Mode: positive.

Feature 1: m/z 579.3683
large, > 25 % | 301.1807 [C19H25O3+]
medium, 5–25 % | 282.2812; 302.1825; 335.1563
small, ≤ 5 % | 107.0503; 116.8513; 155.1572; 167.0720; 252.2647; 283.2826; 297.0954; 300.2925; 303.1864; 317.1460; 319.1904; 339.1393; 353.1636; 539.2674; 540.2636
-> Composition C34H52NaO6+; not identified further. (p = 0.94). RT 6.5 min.

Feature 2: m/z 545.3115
large, > 25 % | 107.0509; 159.0831; 163.1115 [C11H15O+]; 267.1243 [C14H19O5+]; 268.1289; 323.1897; 527.3007 [C31H43O7+ (H2O lost)]
medium, 5–25 % | 101.0610 [C5H9O2+]; 140.0693; 149.0622; 150.0637; 160.0854; 163.1508; 177.0902 [C11H13O2+]; 184.0723; 253.1581 [C18H21O+]; 269.1317; 275.0099; 324.1904; 331.2553; 471.2403 [C27H35O7+ (C4H10O lost)]; 487.3972
-> Composition C31H45O8+; not identified further. (p = 0.93). RT 8.5 min.
Chance of each structure for C31H44O8 [M+H]+: 0.20 CC(C)(C)c1cc(CCC(=O)OCC(CO)(CO)COC(=O)CCc2ccc(O)c(C(C)(C)C)c2)ccc1O | 0.04 20-Methoxy-Fijianolide A, C=C1CC(C)CC2CC=CC(CC=CC(=O)OC3CC(OC3(C=CC3CC(C)=CCO3)OC)C(O)C(O)C1)O2 | 0.76 something else

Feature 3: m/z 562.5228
large, > 25 % | 264.2704 [C18H34N+]; 282.2796 [C18H36NO+]; 310.3123 [C20H40NO+]; 560.3805
medium, 5–25 % | 107.0522; 185.1305; 252.2705 [C17H34N+]; 253.2851; 265.2838; 266.2789; 281.3109; 283.2824; 297.2971; 299.2998; 306.2838; 309.3215; 319.1616; 337.1599; 449.2813; 458.2768; 466.3033; 559.3817
-> Lipid: Cer 18:1;O2/18:2 (C36H67NO3, [M+H]+). Double-bond positions are not determined. RT 11.6 min.

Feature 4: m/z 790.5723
large, > 25 % | 184.0743; 236.1532; 351.2213; 790.5739 [precursor]
medium, 5–25 % | 164.0103 [C4H7NO4P+]; 203.1310; 225.1111 [C12H17O4+]; 233.1691; 241.2267; 265.2161 [C17H29O2+]; 294.0667; 306.7797; 348.1739; 362.1624; 376.1790; 391.1995; 411.2983; 507.3328; 520.3096; 527.3888; 618.4371; 631.4763
-> Level 3: PC O-38:7 | C46H80NO7P | [M+H]+. RT 12.1 min.

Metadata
Organism listed for the study: Homo sapiens
Acquired on: maXis
Preparation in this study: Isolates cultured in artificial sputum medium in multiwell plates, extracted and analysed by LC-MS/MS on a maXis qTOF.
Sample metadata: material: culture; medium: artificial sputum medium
Study: CF Strains ASM Media
Tags: Cystic Fibrosis, isolates, pathogen
